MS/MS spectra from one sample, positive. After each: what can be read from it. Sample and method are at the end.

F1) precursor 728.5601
TOP [>70%]: [579.5344 [C37H71O4+]]
HIGH [30-70%]: [728.5602 [C41H79NO7P+ precursor]]
MID [10-30%]: [253.2556; 337.2745 [C21H37O3+]; 339.2899 [C21H39O3+]; 587.5400 [C39H71O3+]]
LOW [<10%]: [296.3010; 327.2905 [C20H39O3+]; 390.2787; 392.2939]
Ion formula C41H79NO7P+; adduct and structure open. Likely class: Glycerophospholipids. (p = 0.99). RT = 7.2 min

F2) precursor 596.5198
TOP [>70%]: [299.2610 [C21H33N+•]; 337.2748 [C21H37O3+]; 561.4877 [C36H65O4+]]
MID [10-30%]: [369.3474; 596.5251 [C36H70NO5+ precursor]]
LOW [<10%]: [561.4490; 578.5825; 579.4976 [C36H67O5+]]
Ion formula C36H70NO5+; adduct and structure open. (p = 1.00). RT = 7.3 min

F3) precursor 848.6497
TOP [>70%]: [848.6506 [C50H91NO7P+ precursor]]
MID [10-30%]: [184.0733 [C5H15NO4P+]]
LOW [<10%]: [562.4288; 575.4958; 665.5789; 789.4861; 789.5320; 790.6333; 836.6107; 845.9613]
ether phosphatidylcholine; PC O-42:6; C50H90NO7P; [M+H]+. RT = 7.4 min

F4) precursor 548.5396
TOP [>70%]: [264.2694 [C18H34N+]; 548.5398 [C36H70NO2+ precursor]]
MID [10-30%]: [282.2789 [C18H36NO+]]
LOW [<10%]: [252.2663; 278.2881; 282.3052; 284.2911; 518.5304; 518.5619; 530.5485]
Ion formula C36H70NO2+; adduct and structure open. (p = 1.00). RT = 7.4 min

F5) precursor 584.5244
TOP [>70%]: [549.4869 [C35H65O4+]]
MID [10-30%]: [285.2404 [C17H33O3+]; 311.2577 [C19H35O3+]; 313.2786 [C22H35N+•]; 339.2886 [C21H39O3+]; 584.5239 [C35H70NO5+ precursor]]
LOW [<10%]: [95.0848; 567.4969 [C35H67O5+]]
Ion formula C35H70NO5+; adduct and structure open. (p = 1.00). RT = 7.5 min

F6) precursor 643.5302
TOP [>70%]: [643.5291 [C41H71O5+ precursor]]
MID [10-30%]: [287.2353 [C20H31O+]; 339.2899 [C21H39O3+]]
LOW [<10%]: [189.1646 [C14H21+]; 203.1789 [C15H23+]; 259.2426 [C19H31+]; 269.2270 [C20H29+]; 361.2774; 551.4811 [C38H63O2+]; 625.5222 [C41H69O4+]]
C41H71O5+; most likely C41H70O5 as [M+H]+. No structure assigned. Likely class: Glycerolipids. (p = 0.97). RT = 7.6 min

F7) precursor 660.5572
TOP [>70%]: [339.2902 [C21H39O3+]; 660.5533 [C41H74NO5+ precursor]]
HIGH [30-70%]: [625.5206 [C41H69O4+]; 643.5309 [C41H71O5+]]
MID [10-30%]: [269.2257 [C20H29+]; 287.2371 [C20H31O+]; 361.2741 [C23H37O3+]]
LOW [<10%]: [171.1198; 203.1800 [C15H23+]; 265.2626]
DG 18:1_20:4, C41H70O5, [M+NH4]+; diacylglycerol by its class-specific fragments. RT = 7.7 min

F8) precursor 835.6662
TOP [>70%]: [835.6671 [C47H93N2NaO6P+ precursor]]
MID [10-30%]: [652.6005; 776.5928 [C44H84NNaO6P+]]
LOW [<10%]: [184.0743]
[M+Na]+ of SM 42:2;O2, C47H93N2O6P. (p = 0.95). RT = 7.7 min

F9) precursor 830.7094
TOP [>70%]: [668.6539 [C42H86NO4+]; 830.7061 [C48H96NO9+ precursor]]
HIGH [30-70%]: [650.6463 [C42H84NO3+]]
LOW [<10%]: [184.0731; 198.0881; 282.2784; 318.2992; 632.6315 [C42H82NO2+]; 666.5706; 822.7047]
C48H96NO9+; most likely C48H95NO9 as [M+H]+. No structure assigned. Likely class: Sphingolipids. (p = 0.93). RT = 8.2 min

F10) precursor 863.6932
TOP [>70%]: [863.6981 [C49H97N2NaO6P+ precursor]]
MID [10-30%]: [680.6331; 804.6245 [C46H88NNaO6P+]]
LOW [<10%]: [837.6856]
[M+Na]+ of SM 44:2;O2, C49H97N2O6P. (p = 0.97). RT = 8.3 min

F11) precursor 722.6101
TOP [>70%]: [369.3511 [C27H45+]; 722.6068 [C47H80NO4+ precursor]]
MID [10-30%]: [687.5716 [C47H75O3+]]
LOW [<10%]: [135.1171; 147.1164; 161.1314; 301.2160; 319.2261 [C20H31O3+]; 604.5078; 704.5931 [C47H78NO3+]]
[M+NH4]+ of CE 20:4;O2, C47H76O4. (p = 0.93). RT = 8.5 min

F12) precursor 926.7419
TOP [>70%]: [926.7296]
HIGH [30-70%]: [629.4769]
MID [10-30%]: [599.5020]
LOW [<10%]: [293.2129 [C18H29O3+]; 627.4580; 782.5851 [C46H81NNaO7+]; 891.7103; 908.7281; 909.6965; 909.7197 [C55H98NaO8+]]
Ion formula C55H101NNaO8+; adduct and structure open. Another ion of the same compound would help confirm this. (p = 0.94). RT = 8.5 min

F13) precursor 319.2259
TOP [>70%]: [301.2155 [C20H29O2+]; 319.2255 [C20H31O3+ precursor]]
MID [10-30%]: [93.0707 [C7H9+]; 131.0867 [C10H11+]; 171.1156 [C13H15+]; 189.1618; 265.1956 [C20H25+]; 283.2068 [C20H27O+]]
LOW [<10%]: [129.0717; 185.1349]
Ion formula C20H31O3+; adduct and structure open. (p = 1.00). RT = 8.5 min

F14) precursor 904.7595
TOP [>70%]: [904.7548 [C55H102NO8+ precursor]]
MID [10-30%]: [575.4998 [C37H67O4+]; 613.4808; 869.7178 [C55H97O7+]]
LOW [<10%]: [589.4866 [C37H65O5+]; 604.5413 [C39H72O4+•]; 615.4973 [C39H67O5+]; 745.6022 [C46H81O7+]; 848.6947 [C51H94NO8+]; 851.7069 [C55H95O6+]]
Ion formula C55H102NO8+; adduct and structure open. Likely class: Glycerolipids. (p = 0.98). RT = 8.5 min

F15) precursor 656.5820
TOP [>70%]: [383.3152 [C23H43O4+]; 656.5823 [C39H78NO6+ precursor]]
MID [10-30%]: [309.0442; 411.3529; 495.4399 [C31H59O4+]; 523.4695 [C33H63O4+]; 551.5060; 591.3743]
LOW [<10%]: [355.2969 [C25H39O+]; 439.3723]
Best ion formula, uncertain: C39H78NO6+. RT = 8.7 min

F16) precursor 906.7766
TOP [>70%]: [906.7708 [C55H104NO8+ precursor]]
MID [10-30%]: [577.5181 [C37H69O4+]; 589.4827 [C37H65O5+]; 615.5001; 747.6157 [C46H83O7+]; 871.7416 [C55H99O7+]]
LOW [<10%]: [277.2159 [C18H29O2+]; 491.3721 [C30H51O5+]; 788.6702; 853.7291 [C55H97O6+]]
Best ion formula, uncertain: C55H104NO8+. RT = 8.8 min

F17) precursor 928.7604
TOP [>70%]: [928.7579 [C55H103NNaO8+ precursor]]
HIGH [30-70%]: [629.4773 [C37H66NaO6+]]
MID [10-30%]: [601.5193; 631.4942]
LOW [<10%]: [293.2108; 575.5064 [C37H67O4+]; 599.5057; 613.4852 [C37H66NaO5+]; 893.7182; 911.7354 [C55H100NaO8+]]
Ion formula C55H103NNaO8+; adduct and structure open. Another ion of the same compound would help confirm this. (p = 0.96). RT = 8.8 min

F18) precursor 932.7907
TOP [>70%]: [932.7894 [C57H106NO8+ precursor]]
MID [10-30%]: [603.5347 [C39H71O4+]; 615.5014 [C39H67O5+]; 773.6295 [C48H85O7+]; 897.7538 [C57H101O7+]]
LOW [<10%]: [533.4221 [C33H57O5+]; 613.4820; 879.7248; 879.7468 [C57H99O6+]; 914.7816 [C57H104NO7+]]
Best ion formula, uncertain: C57H106NO8+. RT = 8.9 min

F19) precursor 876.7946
TOP [>70%]: [876.7976 [C55H106NO6+ precursor]]
HIGH [30-70%]: [577.5181 [C37H69O4+]]
MID [10-30%]: [603.5325 [C39H71O4+]]
LOW [<10%]: [575.5110; 576.5088 [C37H68O4+•]; 578.5280; 579.5300; 601.5177; 602.5201; 841.7040]
Ion C55H106NO6+; neutral C55H102O6, RDBE 5; structure open. RT = 9.1 min

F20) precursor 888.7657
TOP [>70%]: [853.7261 [C55H97O6+]; 888.7584 [C55H102NO7+ precursor]]
MID [10-30%]: [575.5057 [C37H67O4+]; 597.4891; 871.7349 [C55H99O7+]]
LOW [<10%]: [573.4868 [C37H65O4+]; 577.5237 [C37H69O4+]; 615.5001 [C39H67O5+]; 617.5145 [C39H69O5+]; 631.4930 [C39H67O6+]]
C55H102NO7+; most likely C55H98O7 as [M+NH4]+. No structure assigned. (p = 0.96). RT = 9.1 min

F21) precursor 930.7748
TOP [>70%]: [930.7717 [C57H104NO8+ precursor]]
MID [10-30%]: [603.5363 [C39H71O4+]; 629.4772 [C39H65O6+]; 631.4939 [C39H67O6+]; 633.5099 [C39H69O6+]]
LOW [<10%]: [293.2112 [C18H29O3+]; 577.5224; 601.5187 [C39H69O4+]; 895.7396 [C57H99O7+]; 913.7438 [C57H101O8+]]
Ion formula C57H104NO8+; adduct and structure open. Likely class: Glycerolipids. (p = 0.94). RT = 9.1 min

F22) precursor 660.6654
TOP [>70%]: [660.6636 [C44H86NO2+ precursor]]
HIGH [30-70%]: [264.2672 [C18H34N+]]
MID [10-30%]: [642.6518 [C44H84NO+]]
LOW [<10%]: [252.2673 [C17H34N+]; 264.2970; 282.2773 [C18H36NO+]; 396.4193 [C26H54NO+]; 630.6648]
Ion formula C44H86NO2+; adduct and structure open. Likely class: Sphingolipids. (p = 1.00). RT = 9.3 min

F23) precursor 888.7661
TOP [>70%]: [871.7363 [C55H99O7+]; 888.7651 [C55H102NO7+ precursor]]
HIGH [30-70%]: [615.4963 [C39H67O5+]]
MID [10-30%]: [277.2145 [C18H29O2+]; 575.5037 [C37H67O4+]; 577.5189 [C37H69O4+]; 589.4827 [C37H65O5+]; 591.4969 [C37H67O5+]]
LOW [<10%]: [567.4417; 853.7270 [C55H97O6+]]
C55H102NO7+; most likely C55H98O7 as [M+NH4]+. No structure assigned. (p = 0.98). RT = 9.5 min

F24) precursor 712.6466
TOP [>70%]: [439.3775 [C27H51O4+]; 712.6455 [C43H86NO6+ precursor]]
HIGH [30-70%]: [411.3477 [C25H47O4+]; 551.4998 [C35H67O4+]; 579.5410 [C40H69NO+•]]
MID [10-30%]: [467.4087 [C29H55O4+]; 523.4705 [C33H63O4+]]
LOW [<10%]: [344.2324; 495.4406 [C31H59O4+]; 710.3872]
Ion formula C43H86NO6+; adduct and structure open. Likely class: Glycerolipids. (p = 1.00). RT = 9.5 min

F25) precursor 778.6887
TOP [>70%]: [778.6834 [C48H92NO6+ precursor]]
HIGH [30-70%]: [743.6215]
MID [10-30%]: [473.3308; 481.4258 [C30H57O4+]; 505.4261 [C32H57O4+]]
LOW [<10%]: [221.0486; 507.4408 [C32H59O4+]; 561.4922 [C36H65O4+]; 575.5054 [C37H67O4+]; 589.5167 [C38H69O4+]]
Precursor ion composition C48H92NO6+; no structure assigned. RT = 9.7 min

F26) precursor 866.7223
TOP [>70%]: [866.7261 [C55H96NO6+ precursor]]
MID [10-30%]: [545.4562 [C35H61O4+]; 599.5051 [C39H67O4+]]
LOW [<10%]: [519.4419 [C33H59O4+]; 521.4585 [C33H61O4+]; 569.4564 [C37H61O4+]; 571.4716 [C37H63O4+]; 621.4924 [C41H65O4+]; 623.5042 [C41H67O4+]; 849.6948 [C55H93O6+]]
Ion formula C55H96NO6+; adduct and structure open. Likely class: Glycerolipids. (p = 0.98). RT = 9.8 min

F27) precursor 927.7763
TOP [>70%]: [769.5948 [C48H81O7+]; 881.7216 [C56H97O7+]]
HIGH [30-70%]: [656.5010 [C41H68O6+•]; 740.5916 [C47H80O6+•]; 771.6088 [C48H83O7+]; 782.6388 [C50H86O6+•]; 785.5900; 827.6383]
MID [10-30%]: [739.5876 [C47H79O6+]; 741.5889 [C46H79NO6+•]]
Ion formula C57H103N2O7+; adduct and structure open. Another ion of the same compound would help confirm this. (p = 0.94). RT = 9.8 min

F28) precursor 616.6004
TOP [>70%]: [616.6021 [C41H78NO2+ precursor]]
HIGH [30-70%]: [262.2534 [C18H32N+]]
MID [10-30%]: [264.2675 [C18H34N+]]
LOW [<10%]: [250.2504; 280.2657 [C18H34NO+]; 354.3729; 429.3715; 586.5970; 598.5927 [C41H76NO+]; 598.6266]
C41H78NO2+; most likely C41H79NO3 as [M+H-H2O]+. No structure assigned. Likely class: Fatty Acyls. (p = 0.98). RT = 10.2 min

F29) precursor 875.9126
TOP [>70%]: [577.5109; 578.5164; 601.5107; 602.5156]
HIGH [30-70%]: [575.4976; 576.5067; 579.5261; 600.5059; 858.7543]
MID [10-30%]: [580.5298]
Not annotated. RT = 10.2 min

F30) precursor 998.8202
TOP [>70%]: [998.8165 [C65H108NO6+ precursor]]
MID [10-30%]: [651.5361 [C43H71O4+]; 903.7376 [C59H99O6+]]
LOW [<10%]: [623.4957; 653.5508 [C43H73O4+]; 675.5356 [C45H71O4+]; 677.5503 [C45H73O4+]; 699.5338 [C47H71O4+]; 929.7571 [C61H101O6+]; 981.7920 [C65H105O6+]]
[M+NH4]+ of TG 62:11, C65H104O6 (rule-based lipid annotation). RT = 10.3 min

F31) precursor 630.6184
TOP [>70%]: [630.6181]
MID [10-30%]: [262.2528 [C18H32N+]; 264.2684 [C18H34N+]]
LOW [<10%]: [250.2538 [C17H32N+]; 252.2687 [C17H34N+]; 280.2635 [C18H34NO+]; 282.2787 [C18H36NO+]; 368.3882; 600.6080 [C41H78NO+]; 612.6072 [C42H78NO+]]
Level 3: Cer 42:2;O2 | C42H81NO3 | [M+H-H2O]+. RT = 10.3 min

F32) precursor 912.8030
TOP [>70%]: [912.8007 [C58H106NO6+ precursor]]
MID [10-30%]: [591.5333 [C38H71O4+]; 613.5165 [C40H69O4+]; 895.7644]
LOW [<10%]: [563.5082 [C39H65NO+•]; 577.5222; 599.5081 [C39H67O4+]; 615.5360 [C40H71O4+]; 625.5205 [C41H69O4+]; 639.5355 [C42H71O4+]]
Ion formula C58H106NO6+; adduct and structure open. Likely class: Glycerolipids. (p = 0.98). RT = 10.4 min

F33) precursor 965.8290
TOP [>70%]: [965.8252 [C61H109N2O6+ precursor]]
HIGH [30-70%]: [880.7424 [C56H98NO6+]; 905.7546 [C59H101O6+]]
MID [10-30%]: [907.7692 [C59H103O6+]]
LOW [<10%]: [59.0634; 601.5256; 603.5444 [C38H71N2O3+]; 845.5389; 948.7923; 955.7701]
Ion formula C61H109N2O6+; adduct and structure open. Another ion of the same compound would help confirm this. (p = 0.97). RT = 10.4 min

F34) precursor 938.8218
TOP [>70%]: [938.8184 [C60H108NO6+ precursor]]
MID [10-30%]: [617.5490 [C40H73O4+]; 633.6383 [C46H81+]; 634.6426 [C46H82+•]]
LOW [<10%]: [591.5385; 623.5018 [C41H67O4+]; 632.6349 [C42H82NO2+]; 641.5523 [C42H73O4+]; 651.5366 [C43H71O4+]; 921.7842 [C60H105O6+]]
Ion formula C60H108NO6+; adduct and structure open. Likely class: Glycerolipids. (p = 0.96). RT = 10.5 min

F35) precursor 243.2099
TOP [>70%]: [243.2099 [C18H27+ precursor]]
MID [10-30%]: [147.1163 [C11H15+]; 161.1322 [C12H17+]]
LOW [<10%]: [91.0556; 93.0708 [C7H9+]; 107.0865 [C8H11+]; 119.0860 [C9H11+]; 133.1037; 135.1172 [C10H15+]; 187.1467]
Ion formula C18H27+; adduct and structure open. (p = 1.00). RT = 10.6 min

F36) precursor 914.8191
TOP [>70%]: [914.8179 [C58H108NO6+ precursor]]
MID [10-30%]: [601.5210 [C39H69O4+]; 615.5364 [C40H71O4+]; 617.5497 [C40H73O4+]]
LOW [<10%]: [565.5225; 599.5015 [C39H67O4+]; 627.5344 [C41H71O4+]; 641.5475 [C42H73O4+]; 896.8729; 897.8000]
Ion formula C58H108NO6+; adduct and structure open. Likely class: Glycerolipids. (p = 0.99). RT = 10.6 min

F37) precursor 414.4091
TOP [>70%]: [397.3845 [C29H49+]]
MID [10-30%]: [147.1162 [C11H15+]; 414.4113 [C29H52N+ precursor]]
LOW [<10%]: [135.1166 [C10H15+]; 149.1311; 161.1321 [C12H17+]; 175.1474; 243.2157; 294.0056; 299.2803]
Ion formula C29H52N+; adduct and structure open. (p = 0.96). RT = 10.8 min

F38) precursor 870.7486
TOP [>70%]: [870.7538 [C55H100NO6+ precursor]]
MID [10-30%]: [573.4883 [C37H65O4+]; 599.5035 [C39H67O4+]]
LOW [<10%]: [549.4838 [C35H65O4+]; 571.4719 [C37H63O4+]; 575.5023 [C37H67O4+]; 597.4896 [C39H65O4+]; 601.5197 [C39H69O4+]; 835.7100; 853.7285 [C55H97O6+]]
C55H100NO6+; most likely C55H96O6 as [M+NH4]+. No structure assigned. Likely class: Glycerolipids. (p = 1.00). RT = 12.1 min

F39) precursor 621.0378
TOP [>70%]: [427.0122; 621.0406 [C16H19FN4O19P+ precursor]]
HIGH [30-70%]: [603.0296 [C16H17FN4O18P+]]
MID [10-30%]: [232.9849; 324.9072 [C3H2O16P+]]
LOW [<10%]: [146.8739; 366.9553; 445.0244]
Precursor ion composition C16H19FN4O19P+; no structure assigned. RT = 12.9 min

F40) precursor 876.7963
TOP [>70%]: [876.7976 [C55H106NO6+ precursor]]
HIGH [30-70%]: [577.5189 [C37H69O4+]]
MID [10-30%]: [603.5359 [C39H71O4+]]
LOW [<10%]: [575.4995 [C37H67O4+]; 576.5052; 578.5282; 579.5319 [C37H71O4+]; 602.5224 [C39H70O4+•]; 605.5489]
C55H106NO6+; most likely C55H102O6 as [M+NH4]+. No structure assigned. (p = 1.00). RT = 13.3 min

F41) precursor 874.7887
TOP [>70%]: [874.7836 [C55H104NO6+ precursor]]
MID [10-30%]: [575.5049 [C37H67O4+]; 577.5208 [C37H69O4+]; 601.5187 [C39H69O4+]]
LOW [<10%]: [576.5097; 603.5375 [C39H71O4+]; 857.7409]
Level 3: TG 52:3 | C55H100O6 | [M+NH4]+. RT = 13.7 min

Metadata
Source given for the study: Homo sapiens/Rattus norvegicus
Method: QTOF positive mode
Title: Metabolomics Workbench ST000661 - GNPS - CHOICE clinical weight loss study
Tags: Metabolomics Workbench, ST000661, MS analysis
